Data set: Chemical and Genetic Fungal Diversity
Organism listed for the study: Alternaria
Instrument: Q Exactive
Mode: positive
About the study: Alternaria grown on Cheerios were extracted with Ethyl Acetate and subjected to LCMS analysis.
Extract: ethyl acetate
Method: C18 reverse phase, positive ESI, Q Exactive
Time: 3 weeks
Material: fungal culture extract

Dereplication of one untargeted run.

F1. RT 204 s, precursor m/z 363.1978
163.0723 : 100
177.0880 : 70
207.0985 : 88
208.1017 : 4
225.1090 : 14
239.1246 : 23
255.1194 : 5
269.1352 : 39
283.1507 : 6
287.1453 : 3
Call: Likely formula C13H26N6O6 ([M+H]+, ion C13H27N6O6+). Class: Organonitrogen compounds. Estimated probability 0.94.
Peaks:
  283.1507 = C11H19N6O3+
  269.1352 = C10H17N6O3+
  177.0880 = C7H9N6+
  163.0723 = C6H7N6+
Possible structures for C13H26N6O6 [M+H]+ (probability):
  COCN(CO)c1nc(N(CO)COC)nc(N(COC)COC)n1: 46%
  COCN(COC)c1nc(N(CO)CO)nc(N(COC)COC)n1: 23%
  something else: 31%

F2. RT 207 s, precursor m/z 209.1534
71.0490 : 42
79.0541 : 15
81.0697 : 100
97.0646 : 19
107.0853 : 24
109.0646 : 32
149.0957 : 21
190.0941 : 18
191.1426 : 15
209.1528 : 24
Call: The ion is C13H21O2+. Estimated probability 1.00.
Peaks:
  209.1528 = C13H21O2+ (precursor)
  191.1426 = C13H19O+
  149.0957 = C10H13O+
  109.0646 = C7H9O+
  107.0853 = C8H11+
  97.0646 = C6H9O+
  81.0697 = C6H9+
  79.0541 = C6H7+
  71.0490 = C4H7O+

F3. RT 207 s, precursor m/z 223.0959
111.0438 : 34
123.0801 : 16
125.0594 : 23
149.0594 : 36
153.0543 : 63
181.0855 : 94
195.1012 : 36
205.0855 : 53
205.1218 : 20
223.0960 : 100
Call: The ion is C12H15O4+. Estimated probability 1.00.
Peaks:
  223.0960 = C12H15O4+ (precursor)
  205.0855 = C12H13O3+
  195.1012 = C11H15O3+
  181.0855 = C10H13O3+
  153.0543 = C8H9O3+
  149.0594 = C9H9O2+
  125.0594 = C7H9O2+
  123.0801 = C8H11O+
  111.0438 = C6H7O2+

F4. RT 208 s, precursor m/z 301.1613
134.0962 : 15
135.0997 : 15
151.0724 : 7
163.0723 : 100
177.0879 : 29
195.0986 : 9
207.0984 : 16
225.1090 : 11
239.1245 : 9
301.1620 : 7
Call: Likely formula C11H20N6O4 ([M+H]+, ion C11H21N6O4+). Estimated probability 0.92.
Peaks:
  301.1620 = C11H21N6O4+ (precursor)
  239.1245 = C9H15N6O2+
  225.1090 = C8H13N6O2+
  207.0984 = C8H11N6O+
  195.0986 = C7H11N6O+
  163.0723 = C6H7N6+
Possible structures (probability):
  COCNc1nc(N(CO)COC)nc(N(CO)COC)n1 as [M+H-H2O]+: 18%
  COCNc1nc(NC(C)=O)nc(N(COC)COC)n1 as [M+H]+: 7%
  COCN(CO)c1nc(NCO)nc(N(COC)COC)n1 as [M+H-H2O]+: 6%
  COCNc1nc(N(C)COC)nc(N(C=O)COC)n1 as [M+H]+: 4%
  something else: 65%

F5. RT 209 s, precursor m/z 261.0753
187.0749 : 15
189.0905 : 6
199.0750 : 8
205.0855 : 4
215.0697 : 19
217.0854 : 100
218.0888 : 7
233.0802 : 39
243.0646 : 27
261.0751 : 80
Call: The ion is C14H13O5+. Estimated probability 1.00.
Peaks:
  261.0751 = C14H13O5+ (precursor)
  243.0646 = C14H11O4+
  233.0802 = C13H13O4+
  217.0854 = C13H13O3+
  215.0697 = C13H11O3+
  199.0750 = C13H11O2+
  189.0905 = C12H13O2+
  187.0749 = C12H11O2+

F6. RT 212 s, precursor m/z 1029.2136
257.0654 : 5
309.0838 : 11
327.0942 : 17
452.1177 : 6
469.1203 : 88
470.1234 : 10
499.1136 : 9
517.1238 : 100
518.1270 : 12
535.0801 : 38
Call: Unknown.

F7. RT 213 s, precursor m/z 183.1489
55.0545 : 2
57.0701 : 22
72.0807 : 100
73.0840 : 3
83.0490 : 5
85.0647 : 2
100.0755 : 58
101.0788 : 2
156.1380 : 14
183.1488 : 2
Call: The ion is C10H19N2O+. Estimated probability 1.00.
Peaks:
  183.1488 = C10H19N2O+ (precursor)
  156.1380 = C9H18NO+
  100.0755 = C5H10NO+
  83.0490 = C5H7O+
  72.0807 = C4H10N+
  57.0701 = C4H9+

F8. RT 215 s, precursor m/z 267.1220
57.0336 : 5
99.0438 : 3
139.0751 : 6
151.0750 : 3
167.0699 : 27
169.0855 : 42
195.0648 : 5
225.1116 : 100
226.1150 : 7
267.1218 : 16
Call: The ion is C14H19O5+. Estimated probability 1.00.
Peaks:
  267.1218 = C14H19O5+ (precursor)
  225.1116 = C12H17O4+
  195.0648 = C10H11O4+
  169.0855 = C9H13O3+
  167.0699 = C9H11O3+
  139.0751 = C8H11O2+
  57.0336 = C3H5O+

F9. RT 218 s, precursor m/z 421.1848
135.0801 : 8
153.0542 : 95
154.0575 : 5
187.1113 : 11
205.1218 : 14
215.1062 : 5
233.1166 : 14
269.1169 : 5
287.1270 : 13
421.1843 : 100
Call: Likely formula C22H28O8 ([M+H]+, ion C22H29O8+). Estimated probability 0.98.
Peaks:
  421.1843 = C22H29O8+ (precursor)
  287.1270 = C17H19O4+
  269.1169 = C17H17O3+
  233.1166 = C14H17O3+
  215.1062 = C14H15O2+
  205.1218 = C13H17O2+
  187.1113 = C13H15O+
  153.0542 = C8H9O3+
  135.0801 = C9H11O+
Possible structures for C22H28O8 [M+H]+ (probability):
  Emerone A, Cc1oc(=O)c2c(c1C)OC1(C)C(O)C(=O)C3(O)C(C)(C)C(=O)CC3(O)C(C)C1C2: 7%
  Aspertetranone C, Cc1oc(=O)c2c(c1C)OC1(C)C(C2)C(C)C2(O)CC(=O)C(C)(C)C(=O)C2(O)C1O: 7%
  something else: 86%

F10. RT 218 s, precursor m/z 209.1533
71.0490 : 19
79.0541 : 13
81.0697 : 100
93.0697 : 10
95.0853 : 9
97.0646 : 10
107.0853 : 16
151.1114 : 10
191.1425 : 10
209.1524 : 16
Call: The ion is C13H21O2+. Estimated probability 1.00.
Peaks:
  209.1524 = C13H21O2+ (precursor)
  191.1425 = C13H19O+
  151.1114 = C10H15O+
  107.0853 = C8H11+
  97.0646 = C6H9O+
  95.0853 = C7H11+
  93.0697 = C7H9+
  81.0697 = C6H9+
  79.0541 = C6H7+
  71.0490 = C4H7O+

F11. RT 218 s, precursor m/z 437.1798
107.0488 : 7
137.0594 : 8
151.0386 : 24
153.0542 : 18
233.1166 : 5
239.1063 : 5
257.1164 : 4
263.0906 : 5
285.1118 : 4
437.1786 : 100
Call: Likely formula C22H28O9 ([M+H]+, ion C22H29O9+). Estimated probability 0.91.
Peaks:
  437.1786 = C22H29O9+ (precursor)
  285.1118 = C17H17O4+
  263.0906 = C14H15O5+
  257.1164 = C16H17O3+
  239.1063 = C16H15O2+
  233.1166 = C14H17O3+
  153.0542 = C8H9O3+
  151.0386 = C8H7O3+
  137.0594 = C8H9O2+
  107.0488 = C7H7O+

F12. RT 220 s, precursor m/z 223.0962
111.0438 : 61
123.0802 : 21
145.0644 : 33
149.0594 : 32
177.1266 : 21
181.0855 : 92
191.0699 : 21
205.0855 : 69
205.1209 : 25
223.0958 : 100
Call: The ion is C12H15O4+. Estimated probability 1.00.
Peaks:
  223.0958 = C12H15O4+ (precursor)
  205.0855 = C12H13O3+
  191.0699 = C11H11O3+
  181.0855 = C10H13O3+
  149.0594 = C9H9O2+
  145.0644 = C10H9O+
  123.0802 = C8H11O+
  111.0438 = C6H7O2+

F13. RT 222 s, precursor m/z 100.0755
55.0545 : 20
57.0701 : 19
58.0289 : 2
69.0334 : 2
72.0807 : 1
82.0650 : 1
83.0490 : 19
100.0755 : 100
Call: The ion is C5H10NO+. Estimated probability 1.00.
Peaks:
  100.0755 = C5H10NO+ (precursor)
  83.0490 = C5H7O+
  82.0650 = C5H8N+
  72.0807 = C4H10N+
  69.0334 = C4H5O+
  58.0289 = C2H4NO+
  57.0701 = C4H9+
  55.0545 = C4H7+

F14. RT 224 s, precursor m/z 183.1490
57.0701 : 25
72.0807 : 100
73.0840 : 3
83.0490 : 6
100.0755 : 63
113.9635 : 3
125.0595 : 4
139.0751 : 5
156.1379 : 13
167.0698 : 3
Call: The ion is C10H19N2O+. Estimated probability 1.00.
Peaks:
  156.1379 = C9H18NO+
  100.0755 = C5H10NO+
  83.0490 = C5H7O+
  72.0807 = C4H10N+
  57.0701 = C4H9+

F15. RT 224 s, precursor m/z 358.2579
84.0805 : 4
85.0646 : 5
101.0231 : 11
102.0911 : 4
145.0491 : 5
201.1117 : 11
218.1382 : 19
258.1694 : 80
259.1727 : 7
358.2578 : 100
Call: Likely formula C19H35NO5 ([M+H]+, ion C19H36NO5+). Estimated probability 0.99.
Peaks:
  358.2578 = C19H36NO5+ (precursor)
  258.1694 = C13H24NO4+
  218.1382 = C10H20NO4+
  201.1117 = C10H17O4+
  145.0491 = C6H9O4+
  102.0911 = C5H12NO+
  101.0231 = C4H5O3+
  85.0646 = C5H9O+
  84.0805 = C5H10N+
Possible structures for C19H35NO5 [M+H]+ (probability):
  CCCCOC(=O)CCC(=O)OCCN1C(C)(C)CC(O)CC1(C)C (in silico): 20%
  CC(C)COC(=O)CCC(=O)OCCN1C(C)(C)CC(O)CC1(C)C (in silico): 3%
  something else: 77%

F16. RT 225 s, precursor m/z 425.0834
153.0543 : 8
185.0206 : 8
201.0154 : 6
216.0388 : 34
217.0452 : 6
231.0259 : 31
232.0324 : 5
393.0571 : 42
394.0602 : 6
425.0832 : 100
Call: Likely formula C20H18O9 ([M+Na]+, ion C20H18NaO9+). Estimated probability 0.99.
Peaks:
  425.0832 = C20H18NaO9+ (precursor)
  393.0571 = C19H14NaO8+
  231.0259 = C10H8NaO5+
  216.0388 = C10H9NaO4+•
  201.0154 = C9H6NaO4+
  185.0206 = C9H6NaO3+
  153.0543 = C8H9O3+

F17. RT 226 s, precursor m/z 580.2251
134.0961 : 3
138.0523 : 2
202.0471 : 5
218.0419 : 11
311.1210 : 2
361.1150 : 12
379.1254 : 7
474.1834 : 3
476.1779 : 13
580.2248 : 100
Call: No annotation.

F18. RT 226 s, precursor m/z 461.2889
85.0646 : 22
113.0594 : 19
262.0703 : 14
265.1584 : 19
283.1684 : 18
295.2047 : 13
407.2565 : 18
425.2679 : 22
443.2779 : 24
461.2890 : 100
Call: The ion is C27H41O6+. Estimated probability 1.00.
Peaks:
  461.2890 = C27H41O6+ (precursor)
  443.2779 = C27H39O5+
  425.2679 = C27H37O4+
  407.2565 = C27H35O3+
  295.2047 = C21H27O+
  283.1684 = C19H23O2+
  113.0594 = C6H9O2+
  85.0646 = C5H9O+

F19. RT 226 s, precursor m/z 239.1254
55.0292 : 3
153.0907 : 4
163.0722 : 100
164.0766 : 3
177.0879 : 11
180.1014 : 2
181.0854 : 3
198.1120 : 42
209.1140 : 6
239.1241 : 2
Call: Unknown.

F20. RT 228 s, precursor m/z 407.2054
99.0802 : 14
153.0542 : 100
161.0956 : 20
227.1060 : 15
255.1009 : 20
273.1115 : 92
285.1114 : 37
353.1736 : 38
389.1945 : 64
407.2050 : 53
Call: Likely formula C22H30O7 ([M+H]+, ion C22H31O7+). Estimated probability 0.96.
Peaks:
  407.2050 = C22H31O7+ (precursor)
  389.1945 = C22H29O6+
  353.1736 = C22H25O4+
  273.1115 = C16H17O4+
  227.1060 = C15H15O2+
  161.0956 = C11H13O+
  153.0542 = C8H9O3+
  99.0802 = C6H11O+

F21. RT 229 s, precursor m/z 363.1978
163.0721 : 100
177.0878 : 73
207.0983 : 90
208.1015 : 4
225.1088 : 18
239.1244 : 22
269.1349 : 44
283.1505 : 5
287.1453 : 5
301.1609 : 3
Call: Likely formula C13H26N6O6 ([M+H]+, ion C13H27N6O6+). Class: Organonitrogen compounds. Estimated probability 0.94.
Peaks:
  287.1453 = C10H19N6O4+
  283.1505 = C11H19N6O3+
  269.1349 = C10H17N6O3+
  177.0878 = C7H9N6+
  163.0721 = C6H7N6+
Possible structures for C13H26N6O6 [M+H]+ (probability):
  COCN(CO)c1nc(N(CO)COC)nc(N(COC)COC)n1: 46%
  COCN(COC)c1nc(N(CO)CO)nc(N(COC)COC)n1: 23%
  something else: 31%

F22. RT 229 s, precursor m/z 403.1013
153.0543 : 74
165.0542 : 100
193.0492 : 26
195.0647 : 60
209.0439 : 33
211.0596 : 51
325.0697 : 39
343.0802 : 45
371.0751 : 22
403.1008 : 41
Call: The ion is C20H19O9+. Estimated probability 1.00.
Peaks:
  403.1008 = C20H19O9+ (precursor)
  371.0751 = C19H15O8+
  343.0802 = C18H15O7+
  325.0697 = C18H13O6+
  211.0596 = C10H11O5+
  209.0439 = C10H9O5+
  195.0647 = C10H11O4+
  193.0492 = C10H9O4+
  165.0542 = C9H9O3+
  153.0543 = C8H9O3+

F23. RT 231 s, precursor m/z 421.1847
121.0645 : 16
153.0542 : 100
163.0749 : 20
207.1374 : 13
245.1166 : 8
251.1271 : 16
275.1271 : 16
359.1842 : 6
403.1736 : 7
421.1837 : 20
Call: Likely formula C22H28O8 ([M+H]+, ion C22H29O8+). Estimated probability 0.97.
Peaks:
  421.1837 = C22H29O8+ (precursor)
  403.1736 = C22H27O7+
  359.1842 = C21H27O5+
  275.1271 = C16H19O4+
  251.1271 = C14H19O4+
  245.1166 = C15H17O3+
  207.1374 = C13H19O2+
  163.0749 = C10H11O2+
  153.0542 = C8H9O3+
  121.0645 = C8H9O+
Possible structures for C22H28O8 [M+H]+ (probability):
  Emerone A, Cc1oc(=O)c2c(c1C)OC1(C)C(O)C(=O)C3(O)C(C)(C)C(=O)CC3(O)C(C)C1C2: 8%
  Aspertetranone C, Cc1oc(=O)c2c(c1C)OC1(C)C(C2)C(C)C2(O)CC(=O)C(C)(C)C(=O)C2(O)C1O: 8%
  something else: 84%

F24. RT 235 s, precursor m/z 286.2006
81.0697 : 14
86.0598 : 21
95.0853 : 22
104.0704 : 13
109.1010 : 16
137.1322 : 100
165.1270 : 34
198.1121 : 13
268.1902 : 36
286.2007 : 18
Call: The ion is C15H28NO4+. Estimated probability 1.00.
Peaks:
  286.2007 = C15H28NO4+ (precursor)
  268.1902 = C15H26NO3+
  198.1121 = C10H16NO3+
  165.1270 = C11H17O+
  137.1322 = C10H17+
  109.1010 = C8H13+
  104.0704 = C4H10NO2+
  95.0853 = C7H11+
  86.0598 = C4H8NO+
  81.0697 = C6H9+

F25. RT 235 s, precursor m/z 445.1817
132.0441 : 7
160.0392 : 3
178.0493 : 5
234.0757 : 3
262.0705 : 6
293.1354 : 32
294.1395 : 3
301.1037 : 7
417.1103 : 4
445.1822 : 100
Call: Likely formula C22H30O8 ([M+Na]+, ion C22H30NaO8+). Another ion of the same compound would help confirm this. Estimated probability 0.91.
Peaks:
  445.1822 = C22H30NaO8+ (precursor)
  301.1037 = C15H18NaO5+
  293.1354 = C14H22NaO5+

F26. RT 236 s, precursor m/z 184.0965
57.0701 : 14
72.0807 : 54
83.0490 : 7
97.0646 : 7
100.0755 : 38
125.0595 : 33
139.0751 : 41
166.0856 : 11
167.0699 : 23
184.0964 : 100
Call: Likely formula C9H13NO3 ([M+H]+, ion C9H14NO3+). Estimated probability 0.86.
Peaks:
  184.0964 = C9H14NO3+ (precursor)
  167.0699 = C9H11O3+
  166.0856 = C9H12NO2+
  139.0751 = C8H11O2+
  125.0595 = C7H9O2+
  100.0755 = C5H10NO+
  97.0646 = C6H9O+
  83.0490 = C5H7O+
  72.0807 = C4H10N+
  57.0701 = C4H9+
Possible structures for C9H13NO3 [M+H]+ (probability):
  3-Aipta, CC(=O)C1=C(O)C(C(C)C)NC1=O: 25%
  5-ethyl-3-(1-hydroxyethylidene)piperidine-2,4-dione, CCC1CNC(=O)C(=C(C)O)C1=O: 9%
  something else: 66%

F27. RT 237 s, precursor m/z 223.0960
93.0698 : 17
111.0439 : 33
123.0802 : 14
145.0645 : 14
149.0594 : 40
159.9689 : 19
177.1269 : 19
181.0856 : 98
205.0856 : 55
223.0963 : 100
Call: Likely formula C12H14O4 ([M+H]+, ion C12H15O4+). Estimated probability 0.85.
Peaks:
  223.0963 = C12H15O4+ (precursor)
  205.0856 = C12H13O3+
  181.0856 = C10H13O3+
  149.0594 = C9H9O2+
  145.0645 = C10H9O+
  123.0802 = C8H11O+
  111.0439 = C6H7O2+
  93.0698 = C7H9+

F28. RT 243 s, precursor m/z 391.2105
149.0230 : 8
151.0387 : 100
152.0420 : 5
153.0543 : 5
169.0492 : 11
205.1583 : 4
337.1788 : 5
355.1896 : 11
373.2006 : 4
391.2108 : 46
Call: The ion is C22H31O6+. Estimated probability 1.00.
Peaks:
  391.2108 = C22H31O6+ (precursor)
  355.1896 = C22H27O4+
  337.1788 = C22H25O3+
  169.0492 = C8H9O4+
  153.0543 = C8H9O3+
  151.0387 = C8H7O3+
  149.0230 = C8H5O3+

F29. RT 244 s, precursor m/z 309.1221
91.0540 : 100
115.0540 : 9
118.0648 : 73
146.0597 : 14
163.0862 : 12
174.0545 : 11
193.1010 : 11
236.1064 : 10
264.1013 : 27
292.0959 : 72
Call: Likely formula C18H16N2O3 ([M+H]+, ion C18H17N2O3+). Estimated probability 0.96.
Peaks:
  292.0959 = C18H14NO3+
  264.1013 = C17H14NO2+
  236.1064 = C16H14NO+
  193.1010 = C15H13+
  174.0545 = C10H8NO2+
  163.0862 = C9H11N2O+
  146.0597 = C9H8NO+
  118.0648 = C8H8N+
  115.0540 = C9H7+
  91.0540 = C7H7+

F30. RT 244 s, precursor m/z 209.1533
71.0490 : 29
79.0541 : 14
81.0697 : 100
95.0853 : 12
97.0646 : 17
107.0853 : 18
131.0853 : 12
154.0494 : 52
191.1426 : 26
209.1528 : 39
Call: The ion is C13H21O2+. Estimated probability 1.00.
Peaks:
  209.1528 = C13H21O2+ (precursor)
  191.1426 = C13H19O+
  131.0853 = C10H11+
  107.0853 = C8H11+
  97.0646 = C6H9O+
  95.0853 = C7H11+
  81.0697 = C6H9+
  79.0541 = C6H7+
  71.0490 = C4H7O+

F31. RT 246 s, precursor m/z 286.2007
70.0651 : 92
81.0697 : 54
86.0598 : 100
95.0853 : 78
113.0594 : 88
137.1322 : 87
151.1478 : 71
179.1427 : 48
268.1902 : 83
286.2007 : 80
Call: The ion is C15H28NO4+. Estimated probability 1.00.
Peaks:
  286.2007 = C15H28NO4+ (precursor)
  268.1902 = C15H26NO3+
  179.1427 = C12H19O+
  151.1478 = C11H19+
  137.1322 = C10H17+
  113.0594 = C6H9O2+
  95.0853 = C7H11+
  86.0598 = C4H8NO+
  81.0697 = C6H9+
  70.0651 = C4H8N+

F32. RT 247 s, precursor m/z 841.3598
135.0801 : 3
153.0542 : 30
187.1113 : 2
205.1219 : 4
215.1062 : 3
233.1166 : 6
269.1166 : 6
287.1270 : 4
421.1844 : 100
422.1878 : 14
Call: Unassigned.

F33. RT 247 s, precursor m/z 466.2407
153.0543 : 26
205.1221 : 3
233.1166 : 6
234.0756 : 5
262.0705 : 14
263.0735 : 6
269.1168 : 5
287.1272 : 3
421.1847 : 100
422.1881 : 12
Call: No annotation.

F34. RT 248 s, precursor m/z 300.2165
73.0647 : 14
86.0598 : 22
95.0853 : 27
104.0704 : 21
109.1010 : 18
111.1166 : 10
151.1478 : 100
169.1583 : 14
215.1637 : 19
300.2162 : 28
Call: The ion is C16H30NO4+. Estimated probability 0.98.
Peaks:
  300.2162 = C16H30NO4+ (precursor)
  215.1637 = C12H23O3+
  169.1583 = C11H21O+
  151.1478 = C11H19+
  111.1166 = C8H15+
  109.1010 = C8H13+
  104.0704 = C4H10NO2+
  95.0853 = C7H11+
  86.0598 = C4H8NO+
  73.0647 = C4H9O+

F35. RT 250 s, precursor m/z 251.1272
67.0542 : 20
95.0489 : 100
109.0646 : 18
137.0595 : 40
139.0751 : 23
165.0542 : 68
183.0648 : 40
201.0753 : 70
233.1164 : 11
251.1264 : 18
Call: Likely formula C14H18O4 ([M+H]+, ion C14H19O4+). Estimated probability 0.96.
Peaks:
  251.1264 = C14H19O4+ (precursor)
  233.1164 = C14H17O3+
  183.0648 = C9H11O4+
  165.0542 = C9H9O3+
  139.0751 = C8H11O2+
  137.0595 = C8H9O2+
  109.0646 = C7H9O+
  95.0489 = C6H7O+
  67.0542 = C5H7+

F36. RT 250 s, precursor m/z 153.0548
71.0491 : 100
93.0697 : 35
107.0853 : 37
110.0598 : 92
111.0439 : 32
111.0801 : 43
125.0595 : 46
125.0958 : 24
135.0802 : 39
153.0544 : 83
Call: The ion is C8H9O3+. Estimated probability 1.00.
Peaks:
  153.0544 = C8H9O3+ (precursor)
  125.0595 = C7H9O2+
  111.0439 = C6H7O2+
  71.0491 = C4H7O+

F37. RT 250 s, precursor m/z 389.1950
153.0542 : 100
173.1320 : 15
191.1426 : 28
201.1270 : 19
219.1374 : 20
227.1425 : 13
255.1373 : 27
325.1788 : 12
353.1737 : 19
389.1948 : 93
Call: The ion is C22H29O6+. Estimated probability 1.00.
Peaks:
  389.1948 = C22H29O6+ (precursor)
  353.1737 = C22H25O4+
  325.1788 = C21H25O3+
  255.1373 = C17H19O2+
  227.1425 = C16H19O+
  219.1374 = C14H19O2+
  201.1270 = C14H17O+
  191.1426 = C13H19O+
  173.1320 = C13H17+
  153.0542 = C8H9O3+

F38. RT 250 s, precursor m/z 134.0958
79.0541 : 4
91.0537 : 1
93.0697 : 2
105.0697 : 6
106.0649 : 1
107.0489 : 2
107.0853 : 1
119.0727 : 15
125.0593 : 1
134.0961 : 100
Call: The ion is C9H12N+. Estimated probability 1.00.
Peaks:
  134.0961 = C9H12N+ (precursor)
  119.0727 = C8H9N+•
  107.0853 = C8H11+
  106.0649 = C7H8N+
  105.0697 = C8H9+
  93.0697 = C7H9+
  91.0537 = C7H7+
  79.0541 = C6H7+
Possible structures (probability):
  Halostachine, CNCC(O)c1ccccc1 as [M+H-H2O]+: 8%
  2-methyl-1H-azonine, Cc1ccccccc[nH]1 as [M+H]+: 6%
  3-methyl-1H-azonine, Cc1cccccc[nH]c1 as [M+H]+: 4%
  something else: 82%
